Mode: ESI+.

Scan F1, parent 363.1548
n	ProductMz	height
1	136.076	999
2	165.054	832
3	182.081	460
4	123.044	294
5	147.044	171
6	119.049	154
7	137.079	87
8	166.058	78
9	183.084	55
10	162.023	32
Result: Composition C18H23N2O6+; not identified further. Class: Carboxylic acids and derivatives. Elutes at 1.0 min.
Annotated peaks: 119.049 C8H7O+; 123.044 C7H7O2+; 136.076 C8H10NO+; 147.044 C9H7O2+; 165.054 C9H9O3+; 182.081 C9H12NO3+
Structure candidates for C9H11NO3 [2M+H]+, most likely first: Tyrosine, NC(Cc1ccc(O)cc1)C(=O)O 0.30; other 0.70

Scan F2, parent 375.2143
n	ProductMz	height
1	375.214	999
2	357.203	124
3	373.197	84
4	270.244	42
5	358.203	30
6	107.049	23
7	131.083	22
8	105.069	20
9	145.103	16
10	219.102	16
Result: Likely formula C20H32O5 ([M+Na]+, ion C20H32NaO5+). Elutes at 5.2 min.
Annotated peaks: 105.069 C8H9+; 107.049 C7H7O+; 219.102 C13H15O3+; 357.203 C20H30NaO4+; 375.214 precursor
Structure candidates for C20H32O5 [M+Na]+, most likely first: Grayanotoxin II, C=C1C2CCC3C(O)C2(CC(O)C2(O)C1CC(O)C2(C)C)CC3(C)O 0.07; CC(CO)C1CC2C3(C)CC4(O)OC(C5C3CCC5(C)O)C2(O)C14C 0.07; PGI2, CCCCCC(O)C=CC1C(O)CC2OC(=CCCCC(=O)O)CC21 0.06; Leucothol B, C=C1C2CC(O)C(C)(C)C(O)C2(O)CC23CC(C)(O)C(CCC12)C3O 0.06; other 0.74

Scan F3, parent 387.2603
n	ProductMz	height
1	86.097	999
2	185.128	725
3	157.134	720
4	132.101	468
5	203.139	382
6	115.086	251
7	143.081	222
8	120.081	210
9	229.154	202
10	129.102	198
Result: Likely formula C18H34N4O5 ([M+H]+, ion C18H35N4O5+). Class: Polypeptides. Elutes at 3.9 min.
Annotated peaks: 86.097 C5H12N+; 115.086 C5H11N2O+; 120.081 C8H10N+; 129.102 C6H13N2O+; 132.101 C6H14NO2+; 143.081 C6H11N2O2+; 157.134 C8H17N2O+; 185.128 C9H17N2O2+; 203.139 C9H19N2O3+; 229.154 C11H21N2O3+
Structure candidates for C18H34N4O5 [M+H]+, most likely first: CCC(C)C(N)C(=O)NC(C)C(=O)NC(C)C(=O)NC(C(=O)O)C(C)CC 0.05; CC(C)CC(N)C(=O)NC(C)C(=O)NC(C)C(=O)NC(CC(C)C)C(=O)O (in silico) 0.04; CC(C)CC(NC(=O)C(C)NC(=O)C(CC(C)C)NC(=O)C(C)N)C(=O)O 0.04; other 0.87

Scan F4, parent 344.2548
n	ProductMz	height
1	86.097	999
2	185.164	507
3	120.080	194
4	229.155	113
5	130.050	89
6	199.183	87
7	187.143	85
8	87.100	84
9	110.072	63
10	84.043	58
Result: Likely formula C17H33N3O4 ([M+H]+, ion C17H34N3O4+). Elutes at 4.0 min.
Annotated peaks: 86.097 C5H12N+; 110.072 C5H8N3+; 120.080 C8H10N+; 130.050 C5H8NO3+; 185.164 C10H21N2O+; 229.155 C11H21N2O3+

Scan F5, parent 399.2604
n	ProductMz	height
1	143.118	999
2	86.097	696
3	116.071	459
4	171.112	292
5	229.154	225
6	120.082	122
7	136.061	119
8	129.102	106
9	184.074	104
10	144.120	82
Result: Likely formula C19H34N4O5 ([M+H]+, ion C19H35N4O5+). Elutes at 4.1 min.
Annotated peaks: 86.097 C5H12N+; 116.071 C5H10NO2+; 120.082 C8H10N+; 129.102 C6H13N2O+; 136.061 C4H10NO4+; 143.118 C7H15N2O+; 171.112 C8H15N2O2+; 184.074 C10H8N4+•; 229.154 C11H21N2O3+
Structure candidates for C19H34N4O5 [M+H]+, most likely first: CCC(C)C(NC(=O)C1CCCN1C(=O)C(NC(=O)C(C)N)C(C)C)C(=O)O 0.12; other 0.88

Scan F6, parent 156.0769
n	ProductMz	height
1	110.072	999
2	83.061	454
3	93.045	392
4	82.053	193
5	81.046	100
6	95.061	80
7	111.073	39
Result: Level 2: histidine | C6H9N3O2 | [M+H]+ | NC(Cc1cnc[nH]1)C(=O)O. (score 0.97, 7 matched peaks). Elutes at 0.6 min.
Annotated peaks: 81.046 C4H5N2+ (piece *Cc1cnc[nH]1); 83.061 C4H7N2+ (piece *Cc1cnc[nH]1); 93.045 C5H5N2+; 95.061 C5H7N2+; 110.072 C5H8N3+ histidine immonium

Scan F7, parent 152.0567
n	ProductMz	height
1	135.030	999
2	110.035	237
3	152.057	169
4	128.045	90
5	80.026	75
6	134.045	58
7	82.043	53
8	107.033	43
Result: Composition C5H6N5O+; not identified further. Elutes at 3.0 min.
Annotated peaks: 110.035 C4H4N3O+; 135.030 C5H3N4O+; 152.057 precursor

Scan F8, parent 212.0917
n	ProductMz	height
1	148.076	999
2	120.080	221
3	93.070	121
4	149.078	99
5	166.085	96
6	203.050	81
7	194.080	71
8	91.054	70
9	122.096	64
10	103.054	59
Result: Likely formula C10H13NO4 ([M+H]+, ion C10H14NO4+). Elutes at 1.3 min.
Annotated peaks: 91.054 C7H7+; 93.070 C7H9+; 103.054 C8H7+; 120.080 C8H10N+; 122.096 C8H12N+; 148.076 C9H10NO+

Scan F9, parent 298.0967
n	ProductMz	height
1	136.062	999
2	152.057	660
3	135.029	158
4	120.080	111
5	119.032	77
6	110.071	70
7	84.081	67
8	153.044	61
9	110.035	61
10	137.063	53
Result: Likely formula C11H15N5O3S ([M+H]+, ion C11H16N5O3S+). Class: 5'-deoxyribonucleosides. Elutes at 2.8 min.
Annotated peaks: 84.081 C5H10N+; 110.035 C4H4N3O+; 110.071 C5H8N3+; 120.080 C8H10N+; 135.029 C5H3N4O+; 136.062 C5H6N5+; 152.057 C5H6N5O+
Structure candidates for C11H15N5O3S [M+H]+, most likely first: 5'-methylthioadenosine, CSCC1OC(n2cnc3c(N)ncnc32)C(O)C1O 0.30; other 0.70

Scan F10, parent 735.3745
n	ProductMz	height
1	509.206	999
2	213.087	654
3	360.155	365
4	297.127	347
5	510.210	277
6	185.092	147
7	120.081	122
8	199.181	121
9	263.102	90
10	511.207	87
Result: Likely formula C35H54N6O9S ([M+H]+, ion C35H55N6O9S+). Elutes at 4.5 min.
Annotated peaks: 120.081 C8H10N+; 185.092 C8H13N2O3+; 199.181 C11H23N2O+; 213.087 C9H13N2O4+; 263.102 C13H15N2O4+; 297.127 C14H21N2O3S+; 509.206 C23H33N4O7S+; 511.207 C27H31N2O8+
Structure candidates for C35H54N6O9S [M+H]+, most likely first: CCC(C)C(NC(=O)C(N)CC(C)C)C(=O)N1CCCC1C(=O)NC(CC(=O)O)C(=O)NC(Cc1ccccc1)C(=O)NC(CCSC)C(=O)O (in silico) 0.07; CCC(C)C(N)C(=O)NC(C(=O)N1CCCC1C(=O)NC(CC(=O)O)C(=O)NC(Cc1ccccc1)C(=O)NC(CCSC)C(=O)O)C(C)CC (in silico) 0.05; other 0.88

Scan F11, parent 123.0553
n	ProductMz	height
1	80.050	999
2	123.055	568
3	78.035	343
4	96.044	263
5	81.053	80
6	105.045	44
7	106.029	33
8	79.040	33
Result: Nicotinamide, NC(=O)c1cccnc1; C6H6N2O, [M+H]+. No standard was run. Elutes at 0.9 min.
Annotated peaks: 78.035 C5H4N+; 80.050 C5H6N+; 96.044 C5H6NO+; 105.045 C6H5N2+; 123.055 precursor
Structure candidates for C6H6N2O [M+H]+, most likely first: Nicotinamide, NC(=O)c1cccnc1 0.91; other 0.09

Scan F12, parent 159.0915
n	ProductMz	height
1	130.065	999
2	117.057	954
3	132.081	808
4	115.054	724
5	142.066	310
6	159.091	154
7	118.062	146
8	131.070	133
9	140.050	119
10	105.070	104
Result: Likely formula C10H10N2 ([M+H]+, ion C10H11N2+). Elutes at 3.1 min.
Annotated peaks: 105.070 C8H9+; 115.054 C9H7+; 117.057 C8H7N+•; 130.065 C9H8N+; 132.081 C9H10N+; 142.066 C10H8N+; 159.091 precursor
Structure candidates for C10H10N2 [M+H]+, most likely first: 1,2,3,4-tetrahydropyrrolo[2,3-b]indole, c1ccc2c3c([nH]c2c1)NCC3 0.25; 3-(aziridin-2-yl)-1H-indole, c1ccc2c(C3CN3)c[nH]c2c1 0.10; 2-(1H-indol-3-yl)ethanimine, N=CCc1c[nH]c2ccccc12 0.06; other 0.59

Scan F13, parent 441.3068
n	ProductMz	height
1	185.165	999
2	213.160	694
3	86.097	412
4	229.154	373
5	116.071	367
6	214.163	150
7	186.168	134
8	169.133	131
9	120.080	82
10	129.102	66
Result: Likely formula C22H40N4O5 ([M+H]+, ion C22H41N4O5+). Elutes at 4.2 min.
Annotated peaks: 86.097 C5H12N+; 116.071 C5H10NO2+; 129.102 C6H13N2O+; 169.133 C9H17N2O+; 185.165 C10H21N2O+; 213.160 C11H21N2O2+; 229.154 C11H21N2O3+

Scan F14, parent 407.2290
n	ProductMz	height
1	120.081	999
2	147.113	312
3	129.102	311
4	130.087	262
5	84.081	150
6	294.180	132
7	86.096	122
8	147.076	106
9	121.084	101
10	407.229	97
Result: Likely formula C20H30N4O5 ([M+H]+, ion C20H31N4O5+). Elutes at 3.5 min.
Annotated peaks: 84.081 C5H10N+; 86.096 C5H12N+; 120.081 C8H10N+; 129.102 C6H13N2O+; 130.087 C6H12NO2+; 147.076 C5H11N2O3+; 147.113 C6H15N2O2+; 407.229 precursor
Structure candidates for C20H30N4O5 [M+H]+, most likely first: CC(=O)NC(C)C(=O)NC(Cc1ccccc1)C(=O)NC(CCCCN)C(=O)O (in silico) 0.22; other 0.78

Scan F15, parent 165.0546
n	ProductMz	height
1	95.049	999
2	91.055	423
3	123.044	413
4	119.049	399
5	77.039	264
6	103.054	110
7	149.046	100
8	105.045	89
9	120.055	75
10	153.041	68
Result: Composition C9H9O3+; not identified further. Elutes at 0.9 min.
Annotated peaks: 77.039 C6H5+; 91.055 C7H7+; 95.049 C6H7O+; 103.054 C8H7+; 119.049 C8H7O+; 123.044 C7H7O2+

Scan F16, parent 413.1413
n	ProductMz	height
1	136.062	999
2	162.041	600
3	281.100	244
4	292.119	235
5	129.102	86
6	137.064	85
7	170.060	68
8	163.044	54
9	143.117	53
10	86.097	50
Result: Formula C15H20N6O8, ion [M+H]+. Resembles N6-Threonylcarbamoyladenosine (O=C(O)C(NC(=O)Nc1ncnc2c1ncn2C1OC(CO)C(O)C1O)C(C)O) but not peak for peak; possibly an isomer. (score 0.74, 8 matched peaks). Elutes at 3.5 min.
Annotated peaks: 136.062 C5H6N5+; 162.041 C6H4N5O+; 281.100 C10H13N6O4+

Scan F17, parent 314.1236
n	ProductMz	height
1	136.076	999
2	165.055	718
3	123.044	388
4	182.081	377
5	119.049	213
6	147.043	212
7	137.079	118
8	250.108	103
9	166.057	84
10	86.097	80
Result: Likely formula C14H19NO7 ([M+H]+, ion C14H20NO7+). Class: Carboxylic acids and derivatives. Elutes at 1.0 min.
Annotated peaks: 86.097 C5H12N+; 119.049 C8H7O+; 123.044 C7H7O2+; 136.076 C8H10NO+; 147.043 C9H7O2+; 165.055 C9H9O3+; 182.081 C9H12NO3+; 250.108 C13H16NO4+
Structure candidates for C14H19NO7 [M+H]+, most likely first: O=C(O)C(Cc1ccc(O)cc1)NC1OC(CO)C(O)C1O (in silico) 0.07; O=C(O)C(Cc1ccc(O)cc1)NC1OCC(O)C(O)C1O (in silico) 0.05; O=C(O)C(Cc1ccc(O)cc1)NCC1(O)OCC(O)C1O (in silico) 0.03; other 0.85

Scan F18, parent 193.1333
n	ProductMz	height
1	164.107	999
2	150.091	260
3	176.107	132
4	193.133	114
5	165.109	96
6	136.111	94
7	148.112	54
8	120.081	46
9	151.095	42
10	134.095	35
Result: Likely formula C11H16N2O ([M+H]+, ion C11H17N2O+). Elutes at 4.2 min.
Annotated peaks: 120.081 C8H10N+; 136.111 C9H14N+; 148.112 C10H14N+; 150.091 C9H12NO+; 164.107 C10H14NO+; 176.107 C11H14NO+; 193.133 precursor

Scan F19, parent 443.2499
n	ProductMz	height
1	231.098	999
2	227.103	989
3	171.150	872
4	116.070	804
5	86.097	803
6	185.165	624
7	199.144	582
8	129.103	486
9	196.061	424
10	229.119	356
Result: Likely formula C20H34N4O7 ([M+H]+, ion C20H35N4O7+). Elutes at 3.4 min.
Annotated peaks: 86.097 C5H12N+; 116.070 C5H10NO2+; 129.103 C6H13N2O+; 171.150 C9H19N2O+; 185.165 C10H21N2O+; 196.061 C9H10NO4+; 199.144 C10H19N2O2+; 227.103 C10H15N2O4+; 229.119 C10H17N2O4+; 231.098 C9H15N2O5+
Structure candidates for C20H34N4O7 [M+H]+, most likely first: CC(C)C(N)C(=O)NC(C(=O)NC(CCC(=O)O)C(=O)N1CCCC1C(=O)O)C(C)C (in silico) 0.15; CCC(C)C(NC(=O)C(C)(C)N)C(=O)NC(CCC(=O)O)C(=O)N1CCCC1C(=O)O (in silico) 0.04; other 0.81

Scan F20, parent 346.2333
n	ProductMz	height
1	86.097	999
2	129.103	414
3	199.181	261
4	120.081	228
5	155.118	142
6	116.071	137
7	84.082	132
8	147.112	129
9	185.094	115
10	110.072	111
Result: Likely formula C16H31N3O5 ([M+H]+, ion C16H32N3O5+). Class: Polypeptides. Elutes at 3.4 min.
Annotated peaks: 84.082 C5H10N+; 86.097 C5H12N+; 110.072 C5H8N3+; 116.071 C5H10NO2+; 120.081 C8H10N+; 129.103 C6H13N2O+; 147.112 C6H15N2O2+; 155.118 C8H15N2O+; 185.094 C11H11N3+•; 199.181 C11H23N2O+

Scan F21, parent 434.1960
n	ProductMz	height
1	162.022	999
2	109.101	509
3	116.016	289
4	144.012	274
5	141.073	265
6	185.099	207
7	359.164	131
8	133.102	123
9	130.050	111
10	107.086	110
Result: Likely formula C18H31N3O7S ([M+H]+, ion C18H32N3O7S+). Elutes at 4.1 min.
Annotated peaks: 107.086 C8H11+; 109.101 C8H13+; 116.016 C4H6NOS+; 130.050 C5H8NO3+; 133.102 C10H13+; 141.073 C8H13S+; 144.012 C5H6NO2S+; 162.022 C5H8NO3S+; 359.164 C16H27N2O5S+
Structure candidates for C18H31N3O7S [M+H]+, most likely first: CCCCCC(CC=O)SCC(NC(=O)CCC(N)C(=O)O)C(=O)NCC(=O)O 0.30; other 0.70

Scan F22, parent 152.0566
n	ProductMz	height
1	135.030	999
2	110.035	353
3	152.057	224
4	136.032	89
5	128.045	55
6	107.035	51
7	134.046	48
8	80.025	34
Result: [M+H]+ of guanine (C5H5N5O); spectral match. c12nc[nH]c1c(=O)nc(N)[nH]2. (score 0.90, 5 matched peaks). Elutes at 1.2 min.
Annotated peaks: 110.035 C4H4N3O+; 134.046 C5H4N5+; 135.030 C5H3N4O+; 152.057 precursor

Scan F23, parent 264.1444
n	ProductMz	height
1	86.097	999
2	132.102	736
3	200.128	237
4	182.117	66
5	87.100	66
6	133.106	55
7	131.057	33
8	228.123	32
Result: Likely formula C11H21NO6 ([M+H]+, ion C11H22NO6+). Elutes at 1.0 min.
Annotated peaks: 86.097 C5H12N+; 132.102 C6H14NO2+; 182.117 C10H16NO2+; 200.128 C10H18NO3+
Structure candidates for C11H21NO6 [M+H]+, most likely first: CC(C)CC(NCC(=O)C(O)C(O)CO)C(=O)O 0.08; CC(C)CC(NC1OC(CO)C(O)C1O)C(=O)O (in silico) 0.03; CC(C)CC(NC(=O)CC(O)C(O)CO)C(=O)O (in silico) 0.03; other 0.86

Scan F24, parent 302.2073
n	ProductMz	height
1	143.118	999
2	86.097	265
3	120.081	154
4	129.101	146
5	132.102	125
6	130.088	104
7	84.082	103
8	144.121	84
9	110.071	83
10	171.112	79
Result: Likely formula C14H27N3O4 ([M+H]+, ion C14H28N3O4+). Elutes at 3.6 min.
Annotated peaks: 84.082 C5H10N+; 86.097 C5H12N+; 110.071 C5H8N3+; 120.081 C8H10N+; 129.101 C6H13N2O+; 132.102 C6H14NO2+; 143.118 C7H15N2O+

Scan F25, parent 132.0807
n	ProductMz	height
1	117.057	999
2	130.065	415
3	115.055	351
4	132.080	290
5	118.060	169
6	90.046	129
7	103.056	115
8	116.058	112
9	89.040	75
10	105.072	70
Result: Composition C9H10N+; not identified further. May be an in-source fragment. Elutes at 3.1 min.
Annotated peaks: 89.040 C7H5+; 90.046 C7H6+•; 115.055 C9H7+; 117.057 C8H7N+•; 132.080 precursor

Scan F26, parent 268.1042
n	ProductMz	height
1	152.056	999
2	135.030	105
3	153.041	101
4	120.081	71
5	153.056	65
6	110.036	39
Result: Level 2: 2'-Deoxyguanosine | C10H13N5O4 | [M+H]+ | C1(n2cnc3c(=O)nc(N)[nH]c32)CC(O)C(CO)O1. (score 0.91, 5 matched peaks). Elutes at 1.6 min.
Annotated peaks: 110.036 C4H4N3O+; 135.030 C5H3N4O+; 152.056 C5H6N5O+ protonated guanine; 153.041 C5H5N4O2+

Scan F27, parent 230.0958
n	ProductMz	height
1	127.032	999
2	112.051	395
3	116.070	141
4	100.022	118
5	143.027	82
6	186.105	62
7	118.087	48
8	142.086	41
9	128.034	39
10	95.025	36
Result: Composition C9H16N3O2S+; not identified further. Elutes at 0.6 min.
Annotated peaks: 100.022 C4H6NS+; 112.051 C4H6N3O+; 116.070 C5H10NO2+; 118.087 C5H12NO2+; 127.032 C5H7N2S+; 142.086 C7H12NO2+; 143.027 C5H7N2OS+; 186.105 C8H16N3S+

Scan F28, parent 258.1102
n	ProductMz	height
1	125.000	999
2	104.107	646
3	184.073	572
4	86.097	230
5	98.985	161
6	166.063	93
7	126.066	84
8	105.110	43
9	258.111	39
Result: Glycero-3-phosphocholine, C8H20NO6P, [M+H]+, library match (level 2). SMILES C[N+](C)(C)CCOP(=O)([O-])OCC(O)CO. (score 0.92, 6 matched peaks). Elutes at 0.6 min.
Annotated peaks: 86.097 C5H12N+; 98.985 H4O4P+; 104.107 C5H14NO+ choline; 125.000 C2H6O4P+; 166.063 C5H13NO3P+ (piece *P(=O)([O-])OCC[N+](C)(C)C); 184.073 C5H15NO4P+ phosphocholine head group; 258.111 precursor

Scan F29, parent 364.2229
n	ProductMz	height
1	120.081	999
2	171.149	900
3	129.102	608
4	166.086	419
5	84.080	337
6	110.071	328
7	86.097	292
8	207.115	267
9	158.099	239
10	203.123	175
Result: Likely formula C19H29N3O4 ([M+H]+, ion C19H30N3O4+). Elutes at 4.0 min.
Annotated peaks: 84.080 C5H10N+; 86.097 C5H12N+; 110.071 C5H8N3+; 120.081 C8H10N+; 129.102 C6H13N2O+; 166.086 C9H12NO2+; 171.149 C9H19N2O+
Structure candidates for C19H29N3O4 [M+H]+, most likely first: Val-Val-Phe, CC(C)C(N)C(=O)NC(C(=O)NC(Cc1ccccc1)C(=O)O)C(C)C 0.29; other 0.71

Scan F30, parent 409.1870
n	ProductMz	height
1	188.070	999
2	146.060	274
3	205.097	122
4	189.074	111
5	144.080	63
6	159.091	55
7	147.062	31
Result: Composition C22H25N4O4+; not identified further. Elutes at 3.1 min.
Annotated peaks: 144.080 C10H10N+; 146.060 C9H8NO+; 159.091 C10H11N2+; 188.070 C11H10NO2+; 205.097 C11H13N2O2+
Structure candidates for C11H12N2O2 [2M+H]+, most likely first: Tryptophan, NC(Cc1c[nH]c2ccccc12)C(=O)O 0.30; other 0.70

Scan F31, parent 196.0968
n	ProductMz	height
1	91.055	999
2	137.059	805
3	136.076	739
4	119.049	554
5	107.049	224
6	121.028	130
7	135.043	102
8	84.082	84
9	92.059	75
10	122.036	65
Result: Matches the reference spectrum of Tyrosine methyl ester. Formula C10H13NO3, ion [M+H]+, structure COC(=O)C(N)Cc1ccc(O)cc1. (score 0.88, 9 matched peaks). Elutes at 2.8 min.
Annotated peaks: 91.055 C7H7+ benzyl/tropylium; 107.049 C7H7O+ hydroxybenzyl; 119.049 C8H7O+; 121.028 C7H5O2+; 136.076 C8H10NO+ tyrosine immonium; 137.059 C8H9O2+

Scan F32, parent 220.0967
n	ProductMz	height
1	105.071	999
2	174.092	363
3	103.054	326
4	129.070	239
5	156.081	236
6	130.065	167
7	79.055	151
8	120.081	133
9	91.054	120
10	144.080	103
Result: Composition C12H14NO3+; not identified further. Elutes at 4.3 min.
Annotated peaks: 79.055 C6H7+; 91.054 C7H7+; 103.054 C8H7+; 105.071 C8H9+; 120.081 C8H10N+; 129.070 C10H9+; 130.065 C9H8N+; 144.080 C10H10N+; 156.081 C11H10N+; 174.092 C11H12NO+

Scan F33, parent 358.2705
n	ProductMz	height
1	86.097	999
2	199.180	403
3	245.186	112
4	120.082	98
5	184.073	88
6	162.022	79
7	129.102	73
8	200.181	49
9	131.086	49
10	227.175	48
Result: Likely formula C18H35N3O4 ([M+H]+, ion C18H36N3O4+). Elutes at 4.2 min.
Annotated peaks: 86.097 C5H12N+; 129.102 C6H13N2O+; 131.086 C10H11+; 199.180 C11H23N2O+; 227.175 C12H23N2O2+; 245.186 C12H25N2O3+
Structure candidates for C18H35N3O4 [M+H]+, most likely first: Leu-leu-leu, CC(C)CC(N)C(=O)NC(CC(C)C)C(=O)NC(CC(C)C)C(=O)O 0.10; other 0.90

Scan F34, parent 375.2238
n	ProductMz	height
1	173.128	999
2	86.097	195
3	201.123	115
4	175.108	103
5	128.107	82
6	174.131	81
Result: Likely formula C16H30N4O6 ([M+H]+, ion C16H31N4O6+). Elutes at 3.4 min.
Annotated peaks: 86.097 C5H12N+; 128.107 C7H14NO+; 173.128 C8H17N2O2+; 175.108 C7H15N2O3+; 201.123 C9H17N2O3+

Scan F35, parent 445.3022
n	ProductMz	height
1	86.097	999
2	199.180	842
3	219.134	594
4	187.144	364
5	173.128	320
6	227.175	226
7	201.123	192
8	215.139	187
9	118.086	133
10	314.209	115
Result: Likely formula C21H40N4O6 ([M+H]+, ion C21H41N4O6+). Elutes at 4.0 min.
Annotated peaks: 86.097 C5H12N+; 118.086 C5H12NO2+; 173.128 C8H17N2O2+; 187.144 C9H19N2O2+; 199.180 C11H23N2O+; 201.123 C9H17N2O3+; 215.139 C10H19N2O3+; 219.134 C9H19N2O4+; 227.175 C12H23N2O2+

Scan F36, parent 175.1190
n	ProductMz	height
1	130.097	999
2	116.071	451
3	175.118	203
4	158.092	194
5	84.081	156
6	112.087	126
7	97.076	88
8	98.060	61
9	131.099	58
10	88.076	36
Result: Arginine, NC(N)=NCCCC(N)C(=O)O; C6H14N4O2, [M+H]+. No standard was run. Elutes at 0.6 min.
Annotated peaks: 84.081 C5H10N+; 97.076 C5H9N2+; 98.060 C5H8NO+; 112.087 C5H10N3+; 116.071 C5H10NO2+ (piece *CCCC(N)C(=O)O); 130.097 C5H12N3O+; 158.092 C6H12N3O2+; 175.118 precursor
Structure candidates for C6H14N4O2 [M+H]+, most likely first: Arginine, NC(N)=NCCCC(N)C(=O)O 0.90; other 0.10

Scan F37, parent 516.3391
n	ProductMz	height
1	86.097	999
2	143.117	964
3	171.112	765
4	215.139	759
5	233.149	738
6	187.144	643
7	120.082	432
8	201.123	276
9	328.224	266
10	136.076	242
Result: Likely formula C24H45N5O7 ([M+H]+, ion C24H46N5O7+). Class: Carboxylic acids and derivatives. Elutes at 4.4 min.
Annotated peaks: 86.097 C5H12N+; 120.082 C8H10N+; 136.076 C8H10NO+; 143.117 C7H15N2O+; 171.112 C8H15N2O2+; 187.144 C9H19N2O2+; 201.123 C9H17N2O3+; 215.139 C10H19N2O3+; 233.149 C10H21N2O4+; 328.224 C16H30N3O4+

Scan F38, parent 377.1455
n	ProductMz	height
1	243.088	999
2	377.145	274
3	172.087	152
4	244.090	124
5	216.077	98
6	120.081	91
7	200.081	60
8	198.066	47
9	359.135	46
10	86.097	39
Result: C17H20N4O6, [M+H]+: Riboflavin or an isomer (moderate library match). Cc1cc2nc3c(O)nc(=O)nc-3n(CC(O)C(O)C(O)CO)c2cc1C. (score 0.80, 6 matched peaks). Elutes at 3.8 min.
Annotated peaks: 172.087 C10H10N3+; 198.066 C11H8N3O+; 200.081 C11H10N3O+; 243.088 C12H11N4O2+; 359.135 C17H19N4O5+; 377.145 precursor

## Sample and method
Organism: Kyphosus vaigiensis
Acquired on: maXis
Preparation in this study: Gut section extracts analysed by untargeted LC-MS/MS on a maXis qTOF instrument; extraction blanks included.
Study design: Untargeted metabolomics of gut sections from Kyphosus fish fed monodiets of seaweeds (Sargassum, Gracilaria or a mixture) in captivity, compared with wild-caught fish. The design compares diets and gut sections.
Material: gut (foregut or midgut)
Setting: farmed
Treatment: mixed Sargassum and Gracilaria diet
Dataset: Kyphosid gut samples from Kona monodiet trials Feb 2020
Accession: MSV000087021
